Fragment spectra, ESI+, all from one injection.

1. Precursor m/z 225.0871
>50%: 207.0769 [C10H11N2O3+ (H2O lost)], 225.0879 [precursor]
15-50%: 161.0712 [C9H9N2O+ (CH2O2 + H2O lost)], 179.0822 [C9H11N2O2+ (CH2O2 lost)]
<15%: 87.0447 [C4H7O2+ (C6H6N2O2 lost)], 105.0700 [C8H9+ (C2H4N2O4 lost)], 109.0654, 119.0858, 133.0755 [C8H9N2+ (C2H4O4 lost)], 137.0592, 147.0553 [C8H7N2O+ (C2H6O3 lost)], 149.0616, 161.0951, 165.0913, 179.1066, 180.0891 [C9H12N2O2+•], 189.0665 [C10H9N2O2+ (2 H2O lost)], 207.1178
Result: Likely formula C10H12N2O4 ([M+H]+, ion C10H13N2O4+). Confidence 0.90. Elutes at 180 s.

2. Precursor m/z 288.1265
>50%: 228.1053 [C11H18NO2S+ (C2H4O2 lost)], 288.1266 [precursor]
<15%: 159.0475 [C7H11O2S+ (C6H11NO2 lost)], 172.0428, 242.1208 [C12H20NO2S+ (CH2O2 lost)]
Result: Ion C13H22NO4S+; neutral C13H21NO4S, RDBE 4; structure open. Elutes at 186 s.

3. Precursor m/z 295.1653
>50%: 218.0813 [C12H12NO3+ (C3H11NO lost)], 236.0918 [C12H14NO4+ (C3H9N lost)], 295.1657 [precursor]
15-50%: 120.0811 [C8H10N+ (C7H13NO4 lost)], 136.0758 [C8H10NO+ (C7H13NO3 lost)], 150.0776, 166.0863 [C9H12NO2+ (C6H11NO2 lost)], 190.0863 [C11H12NO2+ (C4H11NO2 lost)], 200.0708 [C12H10NO2+ (C3H13NO2 lost)]
<15%: 84.0451 [C4H6NO+], 136.0396 [C7H6NO2+ (C8H17NO2 lost)], 161.1076 [C10H13N2+ (C5H10O4 lost)], 186.0919 [C12H12NO+ (C3H11NO3 lost)], 232.0970 [C13H14NO3+ (C2H9NO lost)], 250.1439 [C14H20NO3+ (CH3NO lost)], 277.1181, 277.1544 [C15H21N2O3+ (H2O lost)], 278.1030
Result: Ion formula probably C15H23N2O4+. Confidence 0.65. Elutes at 190 s.

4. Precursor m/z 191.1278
>50%: 75.0448 [C3H7O2+ (C6H12O2 lost)], 97.0653 [C6H9O+ (C3H10O3 lost)], 115.0757 [C6H11O2+ (C3H8O2 lost)]
15-50%: 87.0446 [C4H7O2+ (C5H12O2 lost)], 146.0601, 173.0231, 173.0622
<15%: 79.0549 [C6H7+ (C3H12O4 lost)], 91.0545 [C7H7+ (C2H12O4 lost)], 93.0706 [C7H9+ (C2H10O4 lost)], 95.0497 [C6H7O+ (C3H12O3 lost)], 113.0422, 117.0703, 117.0914 [C6H13O2+ (C3H6O2 lost)], 131.0857, 145.1013, 163.0756, 174.0552
Result: Ion formula C9H19O4+; adduct and structure open. Confidence 1.00. Elutes at 190 s.

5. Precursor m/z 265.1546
>50%: 120.0811 [C8H10N+ (C6H11NO3 lost)], 247.1445 [C14H19N2O2+ (H2O lost)], 265.1558 [precursor]
15-50%: 102.0555 [C4H8NO2+ (C10H13NO lost)], 219.1501 [C13H19N2O+ (CH2O2 lost)]
<15%: 84.0815 [C5H10N+ (C9H11NO3 lost)], 86.0971 [C5H12N+ (C9H9NO3 lost)], 93.0706, 107.0862 [C8H11+ (C6H10N2O3 lost)], 131.0860 [C10H11+ (C4H10N2O3 lost)], 159.0808 [C11H11O+ (C3H10N2O2 lost)], 161.0708 [C9H9N2O+ (C5H12O2 lost)], 162.0918, 163.0755 [C10H11O2+ (C4H10N2O lost)], 219.1144, 229.1365, 247.1095, 248.0913
Result: Likely formula C14H20N2O3 ([M+H]+, ion C14H21N2O3+). Confidence 0.94. Elutes at 190 s.

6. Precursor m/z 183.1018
>50%: 99.0446 [C5H7O2+ (C5H8O lost)], 123.0807 [C8H11O+ (C2H4O2 lost)], 125.0600 [C7H9O2+ (C3H6O lost)], 137.0962 [C9H13O+ (CH2O2 lost)], 165.0911 [C10H13O2+ (H2O lost)]
15-50%: 81.0705 [C6H9+ (C4H6O3 lost)], 93.0704 [C7H9+ (C3H6O3 lost)], 95.0861 [C7H11+ (C3H4O3 lost)], 97.0653 [C6H9O+ (C4H6O2 lost)], 109.1015 [C8H13+ (C2H2O3 lost)], 113.9641, 119.0858 [C9H11+ (CH2O2 + H2O lost)], 124.0760, 127.0754 [C7H11O2+ (C3H4O lost)], 147.0805 [C10H11O+ (2 H2O lost)], 155.1067 [C9H15O2+ (CO lost)], 183.1018 [precursor]
<15%: 137.0601 [C8H9O2+ (C2H6O lost)]
Result: Ion formula C10H15O3+; adduct and structure open. Confidence 1.00. Elutes at 191 s.

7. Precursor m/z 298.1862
>50%: 135.1017 [C6H15O3+ (C6H13NO4 lost)]
15-50%: 75.0448 [C3H7O2+], 89.0603 [C4H9O2+], 103.0394 [C4H7O3+ (C8H21NO4 lost)], 117.0549 [C5H9O3+ (C7H19NO4 lost)]
<15%: 85.0291, 87.0446 [C4H7O2+], 103.0758 [C5H11O2+ (C7H17NO5 lost)], 111.0442, 117.0912 [C6H13O2+ (C6H15NO5 lost)], 149.1176 [C7H17O3+ (C5H11NO4 lost)], 280.1203, 280.1904
Result: Likely formula C12H24O7 ([M+NH4]+, ion C12H28NO7+). Confidence 0.96. Elutes at 191 s.

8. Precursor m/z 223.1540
>50%: 89.0603 [C4H9O2+ (C6H14O3 lost)]
<15%: 87.0447 [C4H7O2+ (C6H16O3 lost)], 91.0548, 95.0498 [C6H7O+ (C4H16O4 lost)], 103.0759 [C5H11O2+ (C5H12O3 lost)], 107.0708 [C4H11O3+ (C6H12O2 lost)], 107.0860, 133.0652, 135.0807, 147.1018 [C7H15O3+ (C3H8O2 lost)], 149.0237, 149.0959, 159.0805, 163.0753, 177.0900, 179.0701, 205.1017, 205.1351
Result: Likely formula C10H22O5 ([M+H]+, ion C10H23O5+). Likely class: Organooxygen compounds. Confidence 0.96. Elutes at 196 s.
Candidates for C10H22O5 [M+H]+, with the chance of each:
CC(O)COC(C)COCCOCCO (in silico) 16%
2-[2-[2-(2-hydroxyethoxy)ethoxy]propoxy]propan-1-ol, CC(CO)OCC(C)OCCOCCO 8%
CC(CO)OC(C)COCCOCCO (in silico) 3%
other 73%

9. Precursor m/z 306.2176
>50%: 100.0762 [C5H10NO+], 306.2166 [precursor]
15-50%: 176.1072 [C11H14NO+ (C6H14N2O lost)]
<15%: 91.0548, 120.0810 [C8H10N+ (C9H18N2O2 lost)], 130.0655, 190.1228 [C12H16NO+ (C5H12N2O lost)], 274.1237, 289.1913 [C17H25N2O2+ (NH3 lost)]
Result: Likely formula C17H27N3O2 ([M+H]+, ion C17H28N3O2+). Confidence 0.94. Elutes at 207 s.

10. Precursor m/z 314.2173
>50%: 89.0603 [C4H9O2+], 133.0861 [C6H13O3+ (C7H19NO4 lost)]
15-50%: 297.1909 [C13H29O7+ (NH3 lost)]
<15%: 87.0446 [C4H7O2+], 103.0758, 147.1017 [C7H15O3+ (C6H17NO4 lost)], 151.0968, 177.1124, 189.0918, 191.1279, 195.1227 [C8H19O5+ (C5H13NO2 lost)], 239.1486, 279.1232, 296.1135, 296.1855
Result: Likely formula C13H28O7 ([M+NH4]+, ion C13H32NO7+). Confidence 0.99. Elutes at 208 s.

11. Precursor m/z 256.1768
>50%: 157.1086 [C6H13N4O+ (C5H9NO lost)], 174.1352 [C6H16N5O+ (C5H6O lost)], 256.1772 [precursor]
15-50%: 83.0498 [C5H7O+ (C6H15N5O lost)], 107.0860 [C8H11+ (C3H11N5O2 lost)], 114.1030 [C5H12N3+ (C6H10N2O2 lost)], 131.1294 [C5H15N4+ (C6H7NO2 lost)], 132.0657, 213.1711 [C10H21N4O+ (HNCO lost)], 239.1505 [C11H19N4O2+ (NH3 lost)]
<15%: 98.0606 [C5H8NO+ (C6H14N4O lost)], 114.0552 [C5H8NO2+ (C6H14N4 lost)], 115.0870 [C5H11N2O+ (C6H11N3O lost)], 125.0965 [C8H13O+ (C3H9N5O lost)], 196.0973, 210.1121, 238.1076, 238.1423
Result: Likely formula C11H21N5O2 ([M+H]+, ion C11H22N5O2+). Confidence 0.88. Elutes at 212 s.
Candidates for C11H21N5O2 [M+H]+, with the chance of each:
CC(C)=CC(=O)NC(=N)NCCCCNC(N)=O (in silico) 19%
other 81%

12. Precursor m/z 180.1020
>50%: 91.0548 [C7H7+ (C3H7NO2 lost)]
15-50%: 162.0913 [C10H12NO+ (H2O lost)], 180.1018 [precursor]
<15%: 94.0657 [C6H8N+ (C4H6O2 lost)], 121.0651, 134.0600, 152.1070 [C9H14NO+ (CO lost)], 162.0549, 163.0754 [C10H11O2+ (NH3 lost)]
Result: Ion formula C10H14NO2+; adduct and structure open. Confidence 1.00. Elutes at 213 s.

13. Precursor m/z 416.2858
>50%: 89.0603 [C4H9O2+], 103.0395 [C4H7O3+], 133.0862 [C6H13O3+]
15-50%: 177.1124 [C8H17O4+], 371.2279 [C16H35O9+ (C2H7N lost)]
<15%: 86.0970, 87.0447 [C4H7O2+], 103.0758 [C5H11O2+], 131.0708 [C6H11O3+], 147.0652 [C6H11O4+], 191.0917 [C8H15O5+], 239.1489 [C10H23O6+ (C8H19NO3 lost)], 317.1022, 335.1129, 353.1214, 363.1057, 363.1464, 381.1147
Result: Likely formula C18H38O9 ([M+NH4]+, ion C18H42NO9+). Confidence 0.96. Elutes at 214 s.

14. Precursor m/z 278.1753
>50%: 278.1754 [precursor]
<15%: 84.0813 [C5H10N+ (C11H14O3 lost)], 86.0970 [C5H12N+ (C11H12O3 lost)], 100.0761 [C5H10NO+ (C11H14O2 lost)], 105.0705 [C8H9+ (C8H15NO3 lost)], 160.1121 [C11H14N+ (C5H10O3 lost)], 175.1359 [C12H17N+•], 188.1432 [C13H18N+ (C3H6O3 lost)], 232.0967, 232.1168, 232.1349, 232.1694 [C15H22NO+ (CH2O2 lost)], 234.1489 [C14H20NO2+ (C2H4O lost)], 236.1287 [C13H18NO3+ (C3H6 lost)], 246.1325, 260.0891, 260.1285, 260.1646 [C16H22NO2+ (H2O lost)]
Result: Ion formula C16H24NO3+; adduct and structure open. Confidence 0.99. Elutes at 217 s.

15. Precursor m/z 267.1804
>50%: 89.0603 [C4H9O2+ (C8H18O4 lost)], 133.0861 [C6H13O3+ (C6H14O3 lost)]
<15%: 75.0448 [C3H7O2+ (C9H20O4 lost)], 81.0703 [C6H9+ (C6H18O6 lost)], 87.0448 [C4H7O2+ (C8H20O4 lost)], 95.0862, 103.0758 [C5H11O2+ (C7H16O4 lost)], 105.0702, 147.0803, 151.0965 [C6H15O4+ (C6H12O2 lost)], 175.0751, 189.0905, 203.1060, 221.1295, 222.1124, 231.1008, 249.1244, 250.1073
Result: Likely formula C12H26O6 ([M+H]+, ion C12H27O6+). Confidence 0.94. Elutes at 219 s.

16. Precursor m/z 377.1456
>50%: 243.0877, 377.1443 [precursor]
<15%: 99.0445 [C5H7O2+], 172.0869 [C10H10N3+], 216.0771 [C11H10N3O2+ (C6H11NO4 lost)], 359.1242
Result: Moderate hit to Riboflavin, Cc1cc2nc3c(=O)[nH]c(=O)nc-3n(CC(O)C(O)C(O)CO)c2cc1C; C17H20N4O6 as [M+H]+. The formula is firmer than the structure. Elutes at 222 s.

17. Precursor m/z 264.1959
>50%: 264.1959 [precursor]
15-50%: 182.1177 [C10H16NO2+ (C6H10 lost)]
<15%: 116.0707, 120.0809 [C8H10N+ (C8H16O2 lost)], 121.1014 [C9H13+ (C7H13NO2 lost)], 150.0913 [C9H12NO+ (C7H14O lost)], 168.1019, 204.1022, 218.0811, 218.1176, 246.0746, 246.1115, 246.1498
Result: Ion formula probably C16H26NO2+. Confidence 0.69. Elutes at 223 s.

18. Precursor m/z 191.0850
>50%: 103.0217 [C4H7OS+ (C3H8N2O lost)], 114.0553 [C5H8NO2+ (C2H7NS lost)], 120.0481 [C4H10NOS+ (C3H5NO lost)], 191.0839 [precursor]
15-50%: 102.0377 [C4H8NS+ (C3H7NO2 lost)], 114.0379 [C5H8NS+ (C2H7NO2 lost)], 132.0479 [C5H10NOS+ (C2H5NO lost)], 149.0744 [C5H13N2OS+ (C2H2O lost)]
<15%: 78.0380 [C2H8NS+ (C5H7NO2 lost)], 91.0548 [C7H7+ (H8N2O2S lost)], 131.0639 [C5H11N2S+ (C2H4O2 lost)], 131.0858, 145.0653, 145.1013, 173.0716, 173.1086, 174.0585 [C7H12NO2S+ (NH3 lost)], 176.0580
Result: Likely formula C7H14N2O2S ([M+H]+, ion C7H15N2O2S+). Likely class: Carboxylic acids and derivatives. Confidence 0.87. Elutes at 226 s.
Candidates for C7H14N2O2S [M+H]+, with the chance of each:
S-[2-(3-aminopropanoylamino)ethyl] ethanethioate, CC(=O)SCCNC(=O)CCN 38%
CC(=O)NCCC(=O)SCCN (in silico) 4%
other 58%

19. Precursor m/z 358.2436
>50%: 89.0603 [C4H9O2+], 133.0860 [C6H13O3+]
15-50%: 177.1123 [C8H17O4+ (C7H19NO4 lost)], 278.1748, 305.1019, 323.1123, 341.2174 [C15H33O8+ (NH3 lost)]
<15%: 86.0972, 87.0446 [C4H7O2+], 231.1017, 249.1126, 259.0974, 259.1327, 277.1071, 295.1170, 305.1385, 323.1491, 341.1235
Result: Likely formula C15H32O8 ([M+NH4]+, ion C15H36NO8+). Likely class: Organooxygen compounds. Confidence 0.97. Elutes at 231 s.
Candidates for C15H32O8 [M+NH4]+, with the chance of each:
COCCOCCOCCOCCOCCOCCOCCO 8%
OCCCOCCOCCOCCOCCOCCOCCO 5%
other 87%

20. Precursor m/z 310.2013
>50%: 310.2016 [precursor]
15-50%: 292.1905 [C17H26NO3+ (H2O lost)]
<15%: 124.0759 [C7H10NO+ (C10H18O3 lost)], 124.1120 [C8H14N+ (C9H14O4 lost)], 164.0705 [C9H10NO2+ (C8H18O2 lost)], 166.1225 [C10H16NO+ (C7H12O3 lost)], 178.1588 [C12H20N+ (C5H8O4 lost)], 206.1904 [C14H24N+ (C3H4O4 lost)], 228.1231 [C11H18NO4+ (C6H10 lost)], 246.1122, 248.2009 [C16H26NO+ (CH2O3 lost)], 264.1236, 264.1956 [C16H26NO2+ (CH2O2 lost)], 266.2121 [C16H28NO2+ (CO2 lost)], 274.1087, 292.1185, 292.1553, 293.1500
Result: Ion formula C17H28NO4+; adduct and structure open. Confidence 1.00. Elutes at 236 s.

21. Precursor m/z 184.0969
>50%: 124.0760 [C7H10NO+ (C2H4O2 lost)], 184.0969 [precursor]
15-50%: 138.0913 [C8H12NO+ (CH2O2 lost)], 166.0861 [C9H12NO2+ (H2O lost)]
<15%: 82.0658 [C5H8N+ (C4H6O3 lost)], 96.0814 [C6H10N+ (C3H4O3 lost)], 110.0605 [C6H8NO+ (C3H6O2 lost)], 122.0968 [C8H12N+ (CH2O3 lost)], 135.0474, 166.1226
Result: Ion formula C9H14NO3+; adduct and structure open. Confidence 1.00. Elutes at 236 s.

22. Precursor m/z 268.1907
>50%: 268.1908 [precursor]
15-50%: 186.1126 [C9H16NO3+ (C6H10 lost)]
<15%: 95.0859, 98.0968, 101.0603, 106.0656, 117.0549 [C5H9O3+ (C10H17N lost)], 126.0222, 126.0915 [C7H12NO+ (C8H14O2 lost)], 168.1018 [C9H14NO2+ (C6H12O lost)], 172.0965, 180.1746 [C12H22N+ (C3H4O3 lost)], 208.0971, 208.1697 [C13H22NO+ (C2H4O2 lost)], 222.1122, 224.2019, 250.1080, 250.1803 [C15H24NO2+ (H2O lost)]
Result: Ion formula C15H26NO3+; adduct and structure open. Confidence 0.99. Elutes at 238 s.

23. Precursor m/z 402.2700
>50%: 89.0603 [C4H9O2+], 133.0861 [C6H13O3+]
15-50%: 177.1124 [C8H17O4+]
<15%: 86.0971, 87.0447 [C4H7O2+], 104.1075, 147.1013, 195.1232, 239.1488 [C10H23O6+ (C7H17NO3 lost)], 283.1752, 303.1230, 321.0968, 321.1330, 349.1276, 367.1003, 367.1383, 385.2430 [C17H37O9+ (NH3 lost)]
Result: Likely formula C17H36O9 ([M+NH4]+, ion C17H40NO9+). Likely class: Organooxygen compounds. Confidence 0.99. Elutes at 242 s.

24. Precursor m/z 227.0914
>50%: 167.0704 [C9H11O3+ (C2H4O2 lost)]
15-50%: 95.0497 [C6H7O+ (C5H8O4 lost)], 209.0807 [C11H13O4+ (H2O lost)]
<15%: 107.0859 [C8H11+ (C3H4O5 lost)], 121.1014 [C9H13+ (C2H2O5 lost)], 123.0443 [C7H7O2+ (C4H8O3 lost)], 135.0805 [C9H11O+ (C2H4O4 lost)], 137.0598 [C8H9O2+ (C3H6O3 lost)], 145.1013, 149.0963 [C10H13O+ (CH2O4 lost)], 155.0703 [C8H11O3+ (C3H4O2 lost)], 163.1119, 181.0500 [C9H9O4+ (C2H6O lost)], 181.0875, 191.1066, 199.0603 [C9H11O5+ (C2H4 lost)], 209.1170, 227.0916 [precursor]
Result: Likely formula C11H14O5 ([M+H]+, ion C11H15O5+). Confidence 0.87. Elutes at 245 s.

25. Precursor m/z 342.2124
>50%: 163.1329 [C8H19O3+ (C6H13NO5 lost)]
15-50%: 87.0446 [C4H7O2+], 89.0603 [C4H9O2+], 103.0395 [C4H7O3+], 107.0707 [C4H11O3+], 112.1125
<15%: 85.0291 [C4H5O2+], 86.0971, 101.0966 [C6H13O+], 116.0710, 133.0860 [C6H13O3+], 261.1128, 279.1244, 289.1086, 298.2375, 307.1194, 324.2165, 325.1303
Result: Ion formula C14H32NO8+; adduct and structure open. Confidence 0.97. Elutes at 245 s.

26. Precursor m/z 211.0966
>50%: 81.0342 [C5H5O+ (C6H10O3 lost)], 99.0446 [C5H7O2+ (C6H8O2 lost)], 147.0806 [C10H11O+ (CH2O2 + H2O lost)], 153.0911 [C9H13O2+ (C2H2O2 lost)], 165.0911 [C10H13O2+ (CH2O2 lost)]
15-50%: 93.0704 [C7H9+ (C4H6O4 lost)], 105.0703 [C8H9+ (C3H6O4 lost)], 107.0860 [C8H11+ (C3H4O4 lost)], 109.0652 [C7H9O+ (C4H6O3 lost)], 113.0601 [C6H9O2+ (C5H6O2 lost)], 119.0859 [C9H11+ (C2H4O4 lost)], 123.0807 [C8H11O+ (C3H4O3 lost)], 133.1014 [C10H13+ (CH2O4 lost)], 135.0807 [C9H11O+ (C2H4O3 lost)], 151.0755 [C9H11O2+ (C2H4O2 lost)], 193.0858 [C11H13O3+ (H2O lost)], 193.1228, 211.0961 [precursor]
Result: Ion formula C11H15O4+; adduct and structure open. Confidence 1.00. Elutes at 249 s.

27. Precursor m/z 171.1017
>50%: 83.0862 [C6H11+ (C3H4O3 lost)], 107.0860 [C8H11+ (CH2O2 + H2O lost)], 111.0808 [C7H11O+ (C2H4O2 lost)], 125.0963 [C8H13O+ (CH2O2 lost)]
15-50%: 93.0704 [C7H9+ (C2H6O3 lost)], 153.0911 [C9H13O2+ (H2O lost)]
<15%: 79.0549 [C6H7+ (C3H8O3 lost)], 95.0497 [C6H7O+ (C3H8O2 lost)], 97.0653 [C6H9O+ (C3H6O2 lost)], 98.1050, 100.1126, 108.0893, 111.0445 [C6H7O2+ (C3H8O lost)], 126.0997, 135.0807 [C9H11O+ (2 H2O lost)], 142.1465, 153.0007, 171.1013 [precursor]
Result: Likely formula C9H14O3 ([M+H]+, ion C9H15O3+). Confidence 0.97. Elutes at 249 s.

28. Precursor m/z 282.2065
>50%: 282.2065 [precursor]
15-50%: 200.1283 [C10H18NO3+ (C6H10 lost)]
<15%: 89.0602, 95.0862 [C7H11+ (C9H17NO3 lost)], 115.0757, 117.0550 [C5H9O3+ (C11H19N lost)], 124.1124, 125.0603 [C7H9O2+ (C9H19NO lost)], 131.0706 [C6H11O3+ (C10H17N lost)], 135.0650, 150.0913 [C9H12NO+ (C7H16O2 lost)], 164.1072 [C10H14NO+ (C6H14O2 lost)], 182.1177 [C10H16NO2+ (C6H12O lost)], 204.1749, 222.1490, 236.1280, 264.1234, 264.1959 [C16H26NO2+ (H2O lost)]
Result: Ion formula C16H28NO3+; adduct and structure open. Confidence 0.99. Elutes at 255 s.

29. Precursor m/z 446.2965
>50%: 89.0603 [C4H9O2+], 133.0862 [C6H13O3+]
15-50%: 177.1122 [C8H17O4+]
<15%: 86.0972, 87.0447 [C4H7O2+], 131.0701, 239.1486, 347.1119, 347.1499, 365.1201, 365.1599, 375.1428, 383.1326, 393.1168, 393.1605, 411.1268, 411.1671, 429.2703 [C19H41O10+ (NH3 lost)]
Result: Likely formula C19H40O10 ([M+NH4]+, ion C19H44NO10+). Likely class: Organooxygen compounds. Confidence 0.95. Elutes at 257 s.
Candidates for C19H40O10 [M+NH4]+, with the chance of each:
CC(O)COCCOCCOCCOCCOCCOCCOCCOCCO 27%
CC(CO)OCCOCCOCCOCCOCCOCCOCCOCCO (in silico) 9%
nonaethylene glycol monomethyl ether, COCCOCCOCCOCCOCCOCCOCCOCCOCCO 7%
OCCCOCCOCCOCCOCCOCCOCCOCCOCCO (in silico) 4%
other 53%

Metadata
Source given for the study: environmental samples
Mass spectrometer: Q Exactive
Preparation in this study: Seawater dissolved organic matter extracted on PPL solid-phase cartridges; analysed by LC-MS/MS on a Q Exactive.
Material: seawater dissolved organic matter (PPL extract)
Setting: coastal survey (SMART)
Extract: PPL solid phase extraction
Title: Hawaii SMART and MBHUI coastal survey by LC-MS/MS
Tags: DOM, Hawaii, Non-targeted LC-MS/MS
